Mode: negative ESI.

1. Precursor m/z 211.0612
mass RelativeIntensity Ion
167.0713 1 C9H11O3- loss of CO2
175.0611 1
193.0505 3 C10H9O4- loss of H2O
195.0511 1
196.0377 3 C9H8O5-•
211.0612 100 C10H11O5- precursor
Interpretation: The ion is C10H11O5-.

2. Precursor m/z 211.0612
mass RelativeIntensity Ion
121.0659 2 C8H9O- loss of C2H2O4
125.0607 4 C7H9O2- loss of C3H2O3
137.0610 2 C8H9O2- loss of C2H2O3
149.0607 8 C9H9O2- loss of CH2O3
152.0479 15 C8H8O3-•
167.0713 19 C9H11O3- loss of CO2
193.0505 33 C10H9O4- loss of H2O
196.0377 20 C9H8O5-•
202.0788 11
211.0612 100 C10H11O5- precursor
Interpretation: The ion is C10H11O5-.

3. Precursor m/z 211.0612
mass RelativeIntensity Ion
121.0660 4 C8H9O- loss of C2H2O4
125.0609 7 C7H9O2- loss of C3H2O3
149.0609 12 C9H9O2- loss of CH2O3
151.0397 2 C8H7O3- loss of C2H4O2
152.0479 21 C8H8O3-•
167.0714 25 C9H11O3- loss of CO2
193.0507 40 C10H9O4- loss of H2O
196.0378 28 C9H8O5-•
202.0788 7
211.0613 100 C10H11O5- precursor
Interpretation: The ion is C10H11O5-.

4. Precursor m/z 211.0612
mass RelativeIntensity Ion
121.0660 3 C8H9O- loss of C2H2O4
125.0610 5 C7H9O2- loss of C3H2O3
137.0611 2 C8H9O2- loss of C2H2O3
149.0608 9 C9H9O2- loss of CH2O3
152.0479 16 C8H8O3-•
167.0713 19 C9H11O3- loss of CO2
193.0505 33 C10H9O4- loss of H2O
196.0376 22 C9H8O5-•
202.0788 9
211.0612 100 C10H11O5- precursor
Interpretation: The ion is C10H11O5-.

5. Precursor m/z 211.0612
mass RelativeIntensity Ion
152.0479 18 C8H8O3-•
167.0713 19 C9H11O3- loss of CO2
193.0506 35 C10H9O4- loss of H2O
196.0378 22 C9H8O5-•
211.0612 100 C10H11O5- precursor
Interpretation: The ion is C10H11O5-.

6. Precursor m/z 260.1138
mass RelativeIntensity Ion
84.0455 23 C4H6NO- loss of C7H12O5
102.0561 100 C4H8NO2- loss of C7H10O4
128.0354 9 C5H6NO3- loss of C6H12O3
130.0873 8 C6H12NO2- loss of C5H6O4
131.0714 32 C6H11O3- loss of C5H7NO3
202.0788 13
216.1241 69 C10H18NO4- loss of CO2
260.1139 58 C11H18NO6- precursor
Interpretation: The ion is C11H18NO6-.

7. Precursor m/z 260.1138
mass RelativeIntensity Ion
84.0455 25 C4H6NO- loss of C7H12O5
85.0659 35 C5H9O- loss of C6H9NO5
102.0561 100 C4H8NO2- loss of C7H10O4
113.0608 8 C6H9O2- loss of C5H9NO4
131.0713 38 C6H11O3- loss of C5H7NO3
202.0788 15
216.1240 32 C10H18NO4- loss of CO2
260.1133 9 C11H18NO6- precursor
Interpretation: The ion is C11H18NO6-.

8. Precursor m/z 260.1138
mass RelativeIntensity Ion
84.0454 23 C4H6NO- loss of C7H12O5
102.0561 100 C4H8NO2- loss of C7H10O4
128.0352 10 C5H6NO3- loss of C6H12O3
130.0874 7 C6H12NO2- loss of C5H6O4
131.0714 35 C6H11O3- loss of C5H7NO3
202.0788 11
216.1241 74 C10H18NO4- loss of CO2
260.1138 66 C11H18NO6- precursor
Interpretation: The ion is C11H18NO6-. Likely class: Carboxylic acids and derivatives.

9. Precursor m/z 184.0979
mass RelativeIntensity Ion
98.0612 1
102.0561 50 C4H8NO2- loss of C5H6O
103.0595 2
184.0979 100 C9H14NO3- precursor
Interpretation: Ion C9H14NO3-, likely [M-H]- of C9H15NO3; structure open.

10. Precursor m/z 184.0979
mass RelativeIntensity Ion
98.0611 2
102.0560 100 C4H8NO2- loss of C5H6O
112.0767 3
184.0976 68 C9H14NO3- precursor
Interpretation: Ion C9H14NO3-, likely [M-H]- of C9H15NO3; structure open.

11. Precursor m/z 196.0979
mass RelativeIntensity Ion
80.9652 9
102.0561 60 C4H8NO2- loss of C6H6O
108.0455 14 C6H6NO- loss of C4H8O2
110.0611 29 C6H8NO- loss of C4H6O2
122.9758 4
152.0480 9 C8H8O3-•
152.9864 3
178.9658 4
196.0979 100 C10H14NO3- precursor
Interpretation: Ion C10H14NO3-, likely [M-H]- of C10H15NO3; structure open.
Possible structures for C10H15NO3 [M-H]- (probability): 4-[[(2E,4E)-hexa-2,4-dienoyl]amino]butanoic acid, CC=CC=CC(=O)NCCCC(=O)O, p=24%; 3-(hexa-2,4-dienoylamino)-2-methylpropanoic acid, CC=CC=CC(=O)NCC(C)C(=O)O, p=6%; 4-(cyclopent-3-ene-1-carbonylamino)butanoic acid, O=C(O)CCCNC(=O)C1CC=CC1, p=4%; something else, p=66%

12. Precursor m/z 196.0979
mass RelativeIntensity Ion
102.0561 57 C4H8NO2- loss of C6H6O
108.0456 12 C6H6NO- loss of C4H8O2
110.0612 28 C6H8NO- loss of C4H6O2
196.0979 100 C10H14NO3- precursor
Interpretation: Ion C10H14NO3-, likely [M-H]- of C10H15NO3; structure open.
Possible structures for C10H15NO3 [M-H]- (probability): 4-[[(2E,4E)-hexa-2,4-dienoyl]amino]butanoic acid, CC=CC=CC(=O)NCCCC(=O)O, p=24%; 3-(hexa-2,4-dienoylamino)-2-methylpropanoic acid, CC=CC=CC(=O)NCC(C)C(=O)O, p=6%; 4-(cyclopent-3-ene-1-carbonylamino)butanoic acid, O=C(O)CCCNC(=O)C1CC=CC1, p=4%; something else, p=66%
